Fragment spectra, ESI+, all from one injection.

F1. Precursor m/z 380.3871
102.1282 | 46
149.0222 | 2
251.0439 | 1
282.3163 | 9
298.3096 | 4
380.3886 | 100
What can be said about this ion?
The ion is C25H50NO+. (p = 0.97). tR 5.4 min.
Peak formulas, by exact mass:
  m/z 102.1282 C6H16N+
  m/z 282.3163 C19H40N+
  m/z 298.3096 C19H40NO+
  m/z 380.3886 C25H50NO+ precursor

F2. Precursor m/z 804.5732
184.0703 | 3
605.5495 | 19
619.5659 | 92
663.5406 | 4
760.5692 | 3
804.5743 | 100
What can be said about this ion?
[M+H]+ of PS 37:1, C43H82NO10P (rule-based lipid annotation). tR 6.7 min.
Peak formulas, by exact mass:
  m/z 605.5495 C39H73O4+
  m/z 619.5659 C40H75O4+
  m/z 804.5743 C43H83NO10P+ precursor

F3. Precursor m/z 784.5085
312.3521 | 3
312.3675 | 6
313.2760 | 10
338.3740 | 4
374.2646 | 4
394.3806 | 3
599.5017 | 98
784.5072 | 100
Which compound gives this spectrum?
[M+H]+ of PS 36:4, C42H74NO10P (rule-based lipid annotation). tR 5.4 min.
Peak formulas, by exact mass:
  m/z 313.2760 C22H35N+•
  m/z 599.5017 C39H67O4+
  m/z 784.5072 C42H75NO10P+ precursor

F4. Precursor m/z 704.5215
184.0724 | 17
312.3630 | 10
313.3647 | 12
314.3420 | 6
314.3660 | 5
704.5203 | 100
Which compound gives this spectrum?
phosphatidylcholine; PC 30:1; C38H74NO8P; [M+H]+. Only the total of carbons and double bonds is known. tR 5.4 min.
Peak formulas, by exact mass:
  m/z 184.0724 C5H15NO4P+
  m/z 312.3630 C21H46N+
  m/z 314.3420 C20H44NO+
  m/z 704.5203 C38H75NO8P+ precursor

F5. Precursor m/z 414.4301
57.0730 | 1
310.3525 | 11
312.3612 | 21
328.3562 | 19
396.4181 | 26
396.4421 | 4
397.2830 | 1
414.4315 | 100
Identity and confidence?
Best formula C26H55NO2 as [M+H]+; not identified further. tR 6.8 min.
Peak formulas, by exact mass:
  m/z 312.3612 C21H46N+
  m/z 328.3562 C21H46NO+
  m/z 396.4181 C26H54NO+
  m/z 414.4315 C26H56NO2+ precursor

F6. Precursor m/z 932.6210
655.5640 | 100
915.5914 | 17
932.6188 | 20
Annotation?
Likely formula C49H87O13P ([M+NH4]+, ion C49H91NO13P+). Class: Glycerophospholipids. (p = 1.00). tR 6.3 min.
Peak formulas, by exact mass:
  m/z 655.5640 C43H75O4+
  m/z 915.5914 C49H88O13P+
  m/z 932.6188 C49H91NO13P+ precursor

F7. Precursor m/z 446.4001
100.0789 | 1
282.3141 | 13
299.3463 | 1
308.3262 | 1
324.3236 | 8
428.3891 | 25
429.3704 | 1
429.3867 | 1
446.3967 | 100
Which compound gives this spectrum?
The ion is C29H52NO2+. (p = 0.99). tR 5.8 min.
Peak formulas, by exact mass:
  m/z 282.3141 C19H40N+
  m/z 324.3236 C21H42NO+
  m/z 428.3891 C29H50NO+
  m/z 429.3704 C29H49O2+
  m/z 446.3967 C29H52NO2+ precursor

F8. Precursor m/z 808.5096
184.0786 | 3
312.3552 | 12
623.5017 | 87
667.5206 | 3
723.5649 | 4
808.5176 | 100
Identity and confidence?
PS 38:6, C44H74NO10P, [M+H]+; phosphatidylserine by its class-specific fragments. tR 5.3 min.

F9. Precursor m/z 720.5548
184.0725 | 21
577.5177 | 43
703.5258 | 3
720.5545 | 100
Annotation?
The ion is C39H79NO8P+. (p = 0.98). tR 6.3 min.
Peak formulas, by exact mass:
  m/z 184.0725 C5H15NO4P+
  m/z 577.5177 C37H69O4+
  m/z 703.5258 C39H76O8P+
  m/z 720.5545 C39H79NO8P+ precursor

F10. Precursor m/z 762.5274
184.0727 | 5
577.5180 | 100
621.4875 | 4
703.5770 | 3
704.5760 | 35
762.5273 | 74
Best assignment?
Lipid: PS 34:1 (C40H76NO10P, [M+H]+). Sum composition; the individual chains are not resolved. tR 5.8 min.
Peak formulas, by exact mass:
  m/z 577.5180 C37H69O4+
  m/z 762.5273 C40H77NO10P+ precursor

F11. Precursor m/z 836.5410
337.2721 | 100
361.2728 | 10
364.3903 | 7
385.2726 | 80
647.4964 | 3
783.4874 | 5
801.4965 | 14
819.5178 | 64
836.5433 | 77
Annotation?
Likely formula C46H75O10P ([M+NH4]+, ion C46H79NO10P+). (p = 0.99). tR 4.7 min.
Peak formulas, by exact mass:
  m/z 337.2721 C21H37O3+
  m/z 361.2728 C23H37O3+
  m/z 819.5178 C46H76O10P+
  m/z 836.5433 C46H79NO10P+ precursor

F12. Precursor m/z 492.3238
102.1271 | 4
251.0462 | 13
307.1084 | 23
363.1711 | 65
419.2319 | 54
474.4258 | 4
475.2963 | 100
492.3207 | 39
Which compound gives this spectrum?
Likely formula C28H43O4P ([M+NH4]+, ion C28H47NO4P+). (p = 0.94). tR 5.7 min.
Ranked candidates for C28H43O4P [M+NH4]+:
  bis(2,4-ditert-butylphenyl) hydrogen phosphate, CC(C)(C)c1ccc(OP(=O)(O)Oc2ccc(C(C)(C)C)cc2C(C)(C)C)c(C(C)(C)C)c1: 0.63
  something else: 0.37
Peak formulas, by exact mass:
  m/z 251.0462 C12H12O4P+
  m/z 307.1084 C16H20O4P+
  m/z 363.1711 C20H28O4P+
  m/z 419.2319 C24H36O4P+
  m/z 475.2963 C28H44O4P+
  m/z 492.3207 C28H47NO4P+ precursor

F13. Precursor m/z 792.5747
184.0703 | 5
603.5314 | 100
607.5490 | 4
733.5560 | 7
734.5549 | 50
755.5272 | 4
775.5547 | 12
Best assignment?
Level 3: PG 36:2 | C42H79O10P | [M+NH4]+. tR 6.0 min.
Peak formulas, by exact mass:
  m/z 603.5314 C39H71O4+

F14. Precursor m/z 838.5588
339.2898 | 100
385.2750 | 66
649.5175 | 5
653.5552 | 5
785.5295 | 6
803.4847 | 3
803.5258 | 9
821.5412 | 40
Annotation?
The ion is C46H81NO10P+. (p = 1.00). tR 5.2 min.
Peak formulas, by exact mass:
  m/z 339.2898 C21H39O3+
  m/z 785.5295 C43H78O10P+

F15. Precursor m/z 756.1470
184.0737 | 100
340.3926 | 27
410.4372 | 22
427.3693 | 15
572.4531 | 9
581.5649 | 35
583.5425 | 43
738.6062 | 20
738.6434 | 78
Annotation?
Unknown. tR 6.3 min.

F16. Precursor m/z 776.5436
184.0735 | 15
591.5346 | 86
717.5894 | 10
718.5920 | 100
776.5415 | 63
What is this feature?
phosphatidylserine; PS 35:1; C41H78NO10P; [M+H]+. tR 6.2 min.
Peak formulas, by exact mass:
  m/z 591.5346 C38H71O4+
  m/z 776.5415 C41H79NO10P+ precursor

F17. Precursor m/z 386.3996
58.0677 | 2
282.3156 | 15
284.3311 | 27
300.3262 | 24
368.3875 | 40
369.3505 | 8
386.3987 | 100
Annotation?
The ion is C24H52NO2+. (p = 0.99). tR 6.0 min.
Peak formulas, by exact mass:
  m/z 282.3156 C19H40N+
  m/z 284.3311 C19H42N+
  m/z 300.3262 C19H42NO+
  m/z 368.3875 C24H50NO+
  m/z 386.3987 C24H52NO2+ precursor

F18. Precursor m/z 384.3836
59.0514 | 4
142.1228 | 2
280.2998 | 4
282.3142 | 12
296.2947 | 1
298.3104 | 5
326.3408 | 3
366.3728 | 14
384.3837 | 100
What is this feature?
The ion is C24H50NO2+. (p = 0.99). tR 5.6 min.
Peak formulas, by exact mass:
  m/z 142.1228 C8H16NO+
  m/z 280.2998 C19H38N+
  m/z 282.3142 C19H40N+
  m/z 296.2947 C19H38NO+
  m/z 298.3104 C19H40NO+
  m/z 326.3408 C21H44NO+
  m/z 366.3728 C24H48NO+
  m/z 384.3837 C24H50NO2+ precursor

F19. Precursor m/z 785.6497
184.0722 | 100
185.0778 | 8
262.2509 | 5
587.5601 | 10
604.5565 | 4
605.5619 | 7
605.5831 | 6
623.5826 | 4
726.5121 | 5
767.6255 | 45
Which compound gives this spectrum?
Level 3: SM 40:2;O2 | C45H89N2O6P | [M+H]+. tR 7.0 min.
Peak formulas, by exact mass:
  m/z 184.0722 C5H15NO4P+
  m/z 262.2509 C18H32N+
  m/z 605.5831 C40H77O3+

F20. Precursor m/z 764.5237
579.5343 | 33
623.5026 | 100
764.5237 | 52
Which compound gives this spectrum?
Level 3: PE 38:6 | C43H74NO8P | [M+H]+. tR 6.2 min.
Peak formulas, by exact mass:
  m/z 579.5343 C37H71O4+
  m/z 623.5026 C41H67O4+
  m/z 764.5237 C43H75NO8P+ precursor

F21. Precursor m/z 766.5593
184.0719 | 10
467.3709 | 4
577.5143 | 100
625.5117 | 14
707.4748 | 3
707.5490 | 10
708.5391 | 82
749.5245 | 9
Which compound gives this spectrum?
[M+NH4]+ of PG 34:1, C40H77O10P (rule-based lipid annotation). tR 5.9 min.
Peak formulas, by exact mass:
  m/z 467.3709 C28H51O5+
  m/z 625.5117 C34H74O7P+

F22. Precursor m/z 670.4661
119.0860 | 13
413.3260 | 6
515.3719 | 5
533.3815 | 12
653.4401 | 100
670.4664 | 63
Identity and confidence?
Ion formula probably C40H64NO7+. (p = 0.87). tR 5.4 min.
Peak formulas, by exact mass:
  m/z 119.0860 C9H11+
  m/z 413.3260 C24H45O5+
  m/z 515.3719 C32H51O5+
  m/z 533.3815 C32H53O6+
  m/z 653.4401 C40H61O7+
  m/z 670.4664 C40H64NO7+ precursor

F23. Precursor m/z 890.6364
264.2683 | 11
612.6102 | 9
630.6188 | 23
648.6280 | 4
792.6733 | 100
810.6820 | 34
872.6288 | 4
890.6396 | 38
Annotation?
The ion is C48H92NO11S+. Class: Sphingolipids. (p = 1.00). tR 6.8 min.
Peak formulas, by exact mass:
  m/z 264.2683 C18H34N+
  m/z 630.6188 C42H80NO2+
  m/z 792.6733 C48H90NO7+
  m/z 810.6820 C48H92NO8+
  m/z 890.6396 C48H92NO11S+ precursor

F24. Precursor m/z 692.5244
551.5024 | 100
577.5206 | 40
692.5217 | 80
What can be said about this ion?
Fragments are those of a phosphatidylethanolamine. Mass fits PE 32:0, C37H74NO8P, as [M+H]+. tR 6.8 min.
Peak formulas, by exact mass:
  m/z 551.5024 C35H67O4+
  m/z 692.5217 C37H75NO8P+ precursor

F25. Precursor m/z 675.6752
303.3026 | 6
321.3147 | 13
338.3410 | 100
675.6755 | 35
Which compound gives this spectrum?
The ion is C44H87N2O2+. (p = 0.98). tR 4.5 min.
Peak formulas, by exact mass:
  m/z 303.3026 C22H39+
  m/z 321.3147 C22H41O+
  m/z 338.3410 C22H44NO+
  m/z 675.6755 C44H87N2O2+ precursor

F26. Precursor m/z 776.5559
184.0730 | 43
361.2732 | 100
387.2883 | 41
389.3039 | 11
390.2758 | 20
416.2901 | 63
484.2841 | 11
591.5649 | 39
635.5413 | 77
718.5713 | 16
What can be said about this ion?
The ion is C45H79NO7P+. (p = 0.98). tR 6.9 min.
Peak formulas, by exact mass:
  m/z 184.0730 C5H15NO4P+
  m/z 361.2732 C23H37O3+
  m/z 387.2883 C25H39O3+
  m/z 389.3039 C25H41O3+
  m/z 390.2758 C20H41NO4P+
  m/z 416.2901 C22H43NO4P+
  m/z 484.2841 C25H43NO6P+
  m/z 635.5413 C43H71O3+

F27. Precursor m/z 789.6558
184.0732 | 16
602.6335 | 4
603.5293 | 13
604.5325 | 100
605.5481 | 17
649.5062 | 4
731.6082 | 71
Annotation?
Unknown. tR 6.5 min.

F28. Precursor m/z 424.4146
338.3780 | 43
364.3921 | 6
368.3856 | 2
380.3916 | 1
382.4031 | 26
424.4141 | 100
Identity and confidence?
The ion is C27H54NO2+. (p = 0.98). tR 7.2 min.
Peak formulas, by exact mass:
  m/z 338.3780 C23H48N+
  m/z 364.3921 C25H50N+
  m/z 382.4031 C25H52NO+
  m/z 424.4141 C27H54NO2+ precursor

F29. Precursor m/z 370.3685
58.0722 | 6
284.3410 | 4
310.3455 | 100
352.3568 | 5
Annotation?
The ion is C23H48NO2+. (p = 0.99). tR 6.4 min.
Peak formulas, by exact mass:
  m/z 310.3455 C21H44N+
  m/z 352.3568 C23H46NO+

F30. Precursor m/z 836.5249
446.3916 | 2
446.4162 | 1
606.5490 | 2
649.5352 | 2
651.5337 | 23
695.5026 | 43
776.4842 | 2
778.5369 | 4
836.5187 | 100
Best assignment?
Level 3: PE 44:12 | C49H74NO8P | [M+H]+. tR 5.7 min.
Peak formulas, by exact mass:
  m/z 651.5337 C43H71O4+
  m/z 695.5026 C47H67O4+
  m/z 836.5187 C49H75NO8P+ precursor

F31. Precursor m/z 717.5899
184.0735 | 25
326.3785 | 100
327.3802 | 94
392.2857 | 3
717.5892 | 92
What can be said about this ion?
Likely formula C40H81N2O6P ([M+H]+, ion C40H82N2O6P+). (p = 0.96). tR 5.5 min.
Peak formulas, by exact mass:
  m/z 184.0735 C5H15NO4P+
  m/z 326.3785 C22H48N+
  m/z 717.5892 C40H82N2O6P+ precursor

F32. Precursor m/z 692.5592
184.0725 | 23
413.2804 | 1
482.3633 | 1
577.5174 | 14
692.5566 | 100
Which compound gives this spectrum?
ether phosphatidylcholine; PC O-30:0; C38H78NO7P; [M+H]+. tR 6.4 min.
Peak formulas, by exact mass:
  m/z 184.0725 C5H15NO4P+
  m/z 577.5174 C37H69O4+
  m/z 692.5566 C38H79NO7P+ precursor

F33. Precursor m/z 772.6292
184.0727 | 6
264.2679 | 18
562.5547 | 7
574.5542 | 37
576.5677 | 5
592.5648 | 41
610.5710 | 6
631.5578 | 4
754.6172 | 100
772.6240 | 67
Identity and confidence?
[M+H]+ of HexCer 38:1;O3, C44H85NO9. (p = 0.98). tR 7.2 min.
Peak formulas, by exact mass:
  m/z 264.2679 C18H34N+
  m/z 562.5547 C37H72NO2+
  m/z 574.5542 C38H72NO2+
  m/z 576.5677 C38H74NO2+
  m/z 592.5648 C38H74NO3+
  m/z 754.6172 C44H84NO8+
  m/z 772.6240 C44H86NO9+ precursor

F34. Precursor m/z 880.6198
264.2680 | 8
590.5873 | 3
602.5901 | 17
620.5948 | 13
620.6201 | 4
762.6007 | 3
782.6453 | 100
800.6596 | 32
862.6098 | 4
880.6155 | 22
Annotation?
Likely formula C46H89NO12S ([M+H]+, ion C46H90NO12S+). Class: Sphingolipids. (p = 0.97). tR 6.7 min.
Peak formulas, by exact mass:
  m/z 264.2680 C18H34N+
  m/z 620.5948 C40H78NO3+
  m/z 782.6453 C46H88NO8+
  m/z 800.6596 C46H90NO9+
  m/z 880.6155 C46H90NO12S+ precursor

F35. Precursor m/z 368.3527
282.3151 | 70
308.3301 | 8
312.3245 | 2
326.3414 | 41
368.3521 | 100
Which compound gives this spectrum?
The ion is C23H46NO2+. (p = 0.98). tR 5.6 min.
Peak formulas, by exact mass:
  m/z 282.3151 C19H40N+
  m/z 308.3301 C21H42N+
  m/z 326.3414 C21H44NO+
  m/z 368.3521 C23H46NO2+ precursor

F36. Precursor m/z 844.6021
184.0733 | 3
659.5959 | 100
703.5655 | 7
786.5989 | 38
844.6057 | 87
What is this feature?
Likely formula C46H86NO10P ([M+H]+, ion C46H87NO10P+). Class: Glycerophospholipids. (p = 1.00). tR 7.0 min.
Peak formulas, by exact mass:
  m/z 659.5959 C43H79O4+
  m/z 786.5989 C44H85NO8P+
  m/z 844.6057 C46H87NO10P+ precursor

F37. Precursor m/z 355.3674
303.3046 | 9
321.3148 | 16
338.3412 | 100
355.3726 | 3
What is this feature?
The ion is C22H47N2O+. (p = 0.97). tR 4.5 min.
Peak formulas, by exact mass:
  m/z 338.3412 C22H44NO+

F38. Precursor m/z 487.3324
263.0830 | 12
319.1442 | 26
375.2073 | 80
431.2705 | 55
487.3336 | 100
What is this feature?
Likely formula C30H47O3P ([M+H]+, ion C30H48O3P+). (p = 0.98). tR 5.0 min.
Ranked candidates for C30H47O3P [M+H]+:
  CCP(=O)(Oc1ccc(C(C)(C)C)cc1C(C)(C)C)Oc1ccc(C(C)(C)C)cc1C(C)(C)C (in silico): 0.08
  bis(2,4-ditert-butyl-6-methylphenyl) hydrogen phosphite, Cc1cc(C(C)(C)C)cc(C(C)(C)C)c1OP(O)Oc1c(C)cc(C(C)(C)C)cc1C(C)(C)C: 0.06
  bis(2,4-ditert-butylphenyl) ethyl phosphite, CCOP(Oc1ccc(C(C)(C)C)cc1C(C)(C)C)Oc1ccc(C(C)(C)C)cc1C(C)(C)C: 0.04
  bis(2,6-ditert-butyl-4-methylphenyl) hydrogen phosphite, Cc1cc(C(C)(C)C)c(OP(O)Oc2c(C(C)(C)C)cc(C)cc2C(C)(C)C)c(C(C)(C)C)c1: 0.04
  something else: 0.78
Peak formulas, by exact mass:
  m/z 263.0830 C14H16O3P+
  m/z 319.1442 C18H24O3P+
  m/z 375.2073 C22H32O3P+
  m/z 431.2705 C26H40O3P+
  m/z 487.3336 C30H48O3P+ precursor

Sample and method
Organism or sample type: Mus musculus
Sample: time: 16 weeks of age; strain: C57BL/6; treatment: high-fat diet; material: dorsal root ganglia
Dataset: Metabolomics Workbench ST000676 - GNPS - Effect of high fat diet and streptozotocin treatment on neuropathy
